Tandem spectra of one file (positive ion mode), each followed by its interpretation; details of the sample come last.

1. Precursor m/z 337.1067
minor (4-15%) at m/z 145.0285 [C9H5O2+]; 262.0621; 306.0838; 319.0959 [C20H15O4+ (loss of H2O)].
major (15-50%) at m/z 137.0596 [C8H9O2+]; 177.0545 [C10H9O3+]; 277.0855 [C18H13O3+ (loss of C2H4O2)]; 290.0569 [C18H10O4+•].
dominant (above 50% of base peak) at m/z 305.0803 [C19H13O4+ (loss of CH4O)]; 337.1067 [C20H17O5+ (precursor)].
The ion is C20H17O5+. Elutes at 4.7 min.

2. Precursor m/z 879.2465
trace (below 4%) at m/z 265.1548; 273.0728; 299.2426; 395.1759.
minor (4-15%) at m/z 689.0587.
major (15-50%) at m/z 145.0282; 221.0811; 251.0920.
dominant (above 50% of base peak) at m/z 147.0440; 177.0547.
Unassigned. Elutes at 4.7 min.

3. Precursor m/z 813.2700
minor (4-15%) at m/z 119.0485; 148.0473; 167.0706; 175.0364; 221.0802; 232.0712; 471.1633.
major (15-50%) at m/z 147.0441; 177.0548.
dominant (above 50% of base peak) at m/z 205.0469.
Unassigned. Elutes at 4.7 min.

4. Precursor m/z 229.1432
minor (4-15%) at m/z 57.0339 [C3H5O+]; 81.0700 [C6H9+]; 91.0543 [C7H7+]; 119.0854 [C9H11+].
major (15-50%) at m/z 95.0856 [C7H11+]; 135.0440; 173.1170 [C9H17O3+ (loss of C3H4O)]; 229.1436 [C12H21O4+ (precursor)].
dominant (above 50% of base peak) at m/z 67.0546 [C5H7+]; 109.1012 [C8H13+].
Ion C12H21O4+, likely [M+H]+ of C12H20O4; structure open. Elutes at 4.7 min.

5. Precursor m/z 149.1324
trace (below 4%) at m/z 91.0541 [C7H7+ (loss of C4H10)].
minor (4-15%) at m/z 67.0545 [C5H7+ (loss of C6H10)]; 69.0701 [C5H9+ (loss of C6H8)]; 95.0854 [C7H11+ (loss of C4H6)].
major (15-50%) at m/z 79.0543 [C6H7+ (loss of C5H10)]; 81.0700 [C6H9+ (loss of C5H8)]; 93.0698 [C7H9+ (loss of C4H8)]; 107.0854 [C8H11+ (loss of C3H6)]; 121.1011 [C9H13+ (loss of C2H4)].
dominant (above 50% of base peak) at m/z 149.1324 [C11H17+ (precursor)].
The ion is C11H17+. Elutes at 4.7 min.

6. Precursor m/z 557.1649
trace (below 4%) at m/z 109.0284; 117.0336; 127.0389; 303.0858.
minor (4-15%) at m/z 178.0579.
major (15-50%) at m/z 145.0283 [C9H5O2+]; 169.0495 [C8H9O4+].
dominant (above 50% of base peak) at m/z 177.0545 [C10H9O3+].
The ion is C28H29O12+. Class: Cinnamic acids and derivatives. Elutes at 4.8 min.

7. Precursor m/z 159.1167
trace (below 4%) at m/z 67.0545 [C5H7+ (loss of C7H8)]; 79.0544 [C6H7+ (loss of C6H8)]; 81.0700 [C6H9+ (loss of C6H6)]; 93.0699 [C7H9+ (loss of C5H6)]; 144.0933.
minor (4-15%) at m/z 91.0542 [C7H7+ (loss of C5H8)]; 105.0699 [C8H9+ (loss of C4H6)].
major (15-50%) at m/z 117.0698 [C9H9+ (loss of C3H6)]; 131.0854 [C10H11+ (loss of C2H4)].
dominant (above 50% of base peak) at m/z 159.1168 [C12H15+ (precursor)].
The ion is C12H15+. Elutes at 4.8 min.

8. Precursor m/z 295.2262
major (15-50%) at m/z 55.0183 [C3H3O+]; 67.0545 [C5H7+]; 81.0700 [C6H9+]; 93.0698 [C7H9+]; 95.0855 [C7H11+]; 133.1011 [C10H13+]; 165.1274 [C11H17O+].
dominant (above 50% of base peak) at m/z 111.0804 [C7H11O+]; 277.2158 [C18H29O2+ (loss of H2O)]; 295.2262 [C18H31O3+ (precursor)].
The ion is C18H31O3+. Elutes at 4.8 min.

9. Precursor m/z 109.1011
trace (below 4%) at m/z 68.0579; 69.0701; 81.0336.
minor (4-15%) at m/z 55.0547 [C4H7+ (loss of C4H6)]; 79.0544 [C6H7+ (loss of C2H6)]; 87.0040; 107.0855.
major (15-50%) at m/z 81.0700 [C6H9+ (loss of C2H4)].
dominant (above 50% of base peak) at m/z 67.0545 [C5H7+ (loss of C3H6)]; 109.1011 [C8H13+ (precursor)].
The ion is C8H13+. Elutes at 4.8 min.

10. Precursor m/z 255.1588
minor (4-15%) at m/z 57.0703 [C4H9+]; 137.0963 [C9H13O+]; 139.0752 [C8H11O2+]; 149.1323 [C11H17+]; 151.1481 [C11H19+]; 167.1430 [C11H19O+ (loss of C3H4O3)]; 196.1413; 255.1582 [C14H23O4+ (precursor)].
major (15-50%) at m/z 109.1012 [C8H13+].
dominant (above 50% of base peak) at m/z 195.1378 [C12H19O2+ (loss of C2H4O2)].
The ion is C14H23O4+. Elutes at 4.8 min.

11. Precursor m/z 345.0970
trace (below 4%) at m/z 81.0336; 99.0441; 127.0389; 313.1061.
minor (4-15%) at m/z 117.0334 [C8H5O+]; 178.0581; 345.0968 [C18H17O7+ (precursor)].
major (15-50%) at m/z 145.0284 [C9H5O2+]; 169.0495 [C8H9O4+].
dominant (above 50% of base peak) at m/z 177.0546 [C10H9O3+].
Ion formula probably C18H17O7+. Elutes at 4.8 min.
Possible structures for C18H16O7 [M+H]+ (probability): COc1cc(C=CC(=O)Oc2ccc(C(=O)O)cc2OC)ccc1O, p=24% | COC(=O)c1ccc(OC(=O)C=Cc2ccc(O)c(OC)c2)c(O)c1, p=12% | not listed, p=64%

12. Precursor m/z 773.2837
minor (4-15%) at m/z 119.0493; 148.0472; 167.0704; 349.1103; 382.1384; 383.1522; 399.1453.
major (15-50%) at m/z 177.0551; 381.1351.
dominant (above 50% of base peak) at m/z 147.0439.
No annotation. Elutes at 4.8 min.

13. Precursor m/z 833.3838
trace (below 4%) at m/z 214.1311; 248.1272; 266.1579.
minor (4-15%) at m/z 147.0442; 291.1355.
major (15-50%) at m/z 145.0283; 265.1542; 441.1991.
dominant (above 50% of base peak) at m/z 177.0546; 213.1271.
Not annotated. Elutes at 4.8 min.

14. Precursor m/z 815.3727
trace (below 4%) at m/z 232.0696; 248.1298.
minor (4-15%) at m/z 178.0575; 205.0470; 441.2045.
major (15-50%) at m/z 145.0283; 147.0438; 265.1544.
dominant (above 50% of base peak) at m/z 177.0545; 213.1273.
Unassigned. Elutes at 4.8 min.

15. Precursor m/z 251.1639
major (15-50%) at m/z 69.0702 [C5H9+]; 81.0700 [C6H9+]; 95.0855 [C7H11+]; 105.0699 [C8H9+]; 205.1585 [C14H21O+ (loss of CH2O2)]; 251.1630 [C15H23O3+ (precursor)].
dominant (above 50% of base peak) at m/z 109.1012 [C8H13+]; 127.1116 [C8H15O+]; 145.0282; 177.0546.
The ion is C15H23O3+. Elutes at 4.8 min.

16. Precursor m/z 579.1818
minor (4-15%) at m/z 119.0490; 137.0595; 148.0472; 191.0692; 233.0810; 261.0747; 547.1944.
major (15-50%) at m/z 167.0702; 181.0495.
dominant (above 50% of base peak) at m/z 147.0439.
Unknown. Elutes at 4.9 min.

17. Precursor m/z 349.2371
major (15-50%) at m/z 93.0698 [C7H9+]; 105.0698 [C8H9+]; 119.0854 [C9H11+]; 147.1168 [C11H15+]; 173.1325 [C13H17+]; 275.2003 [C18H27O2+ (loss of C3H6O2)].
dominant (above 50% of base peak) at m/z 145.1011 [C11H13+]; 159.1168 [C12H15+]; 257.1898 [C18H25O+ (loss of C3H8O3)]; 349.2376 [C21H33O4+ (precursor)].
The ion is C21H33O4+. Elutes at 4.9 min.

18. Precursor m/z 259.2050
minor (4-15%) at m/z 81.0699 [C6H9+]; 133.1006 [C10H13+]; 145.1006 [C11H13+]; 159.1170 [C12H15+]; 161.1324 [C12H17+ (loss of C6H10O)]; 175.1111 [C12H15O+ (loss of C6H12)]; 185.1322 [C14H17+ (loss of C4H10O)].
major (15-50%) at m/z 105.0700 [C8H9+]; 241.1943 [C18H25+ (loss of H2O)].
dominant (above 50% of base peak) at m/z 259.2056 [C18H27O+ (precursor)].
The ion is C18H27O+. Elutes at 4.9 min.

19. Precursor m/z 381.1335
minor (4-15%) at m/z 147.0434 [C9H7O2+]; 177.0544 [C10H9O3+]; 260.0823 [C18H12O2+•]; 321.1118 [C20H17O4+ (loss of C2H4O2)]; 335.0895; 351.0859 [C20H15O6+ (loss of C2H6)].
major (15-50%) at m/z 306.0872; 349.1055; 366.1103 [C21H18O6+•].
dominant (above 50% of base peak) at m/z 381.1331 [C22H21O6+ (precursor)].
The ion is C22H21O6+. Elutes at 5.0 min.

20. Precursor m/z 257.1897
major (15-50%) at m/z 131.0855 [C10H11+]; 143.0857 [C11H11+]; 157.1010 [C12H13+]; 159.1169 [C12H15+ (loss of C6H10O)]; 173.1320 [C13H17+ (loss of C5H8O)]; 183.1158 [C14H15+ (loss of C4H10O)]; 239.1792 [C18H23+ (loss of H2O)].
dominant (above 50% of base peak) at m/z 145.1012 [C11H13+]; 185.1324 [C14H17+ (loss of C4H8O)]; 257.1895 [C18H25O+ (precursor)].
The ion is C18H25O+. Elutes at 5.0 min.

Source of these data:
Source given for the study: C57BL/6N
Mass spectrometer: Q Exactive
Preparation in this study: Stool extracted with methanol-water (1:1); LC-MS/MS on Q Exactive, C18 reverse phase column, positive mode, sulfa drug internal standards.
Latitude and longitude as deposited: 42.06 N, 87.67 W
Material: rodent bedding
Time: post stress
Method: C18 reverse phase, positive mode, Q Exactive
Extract: methanol-water (1:1)
Data set: ONR Primary - Stool
Tags: sleep, GNPS, ONR, Stool, Metabolomics
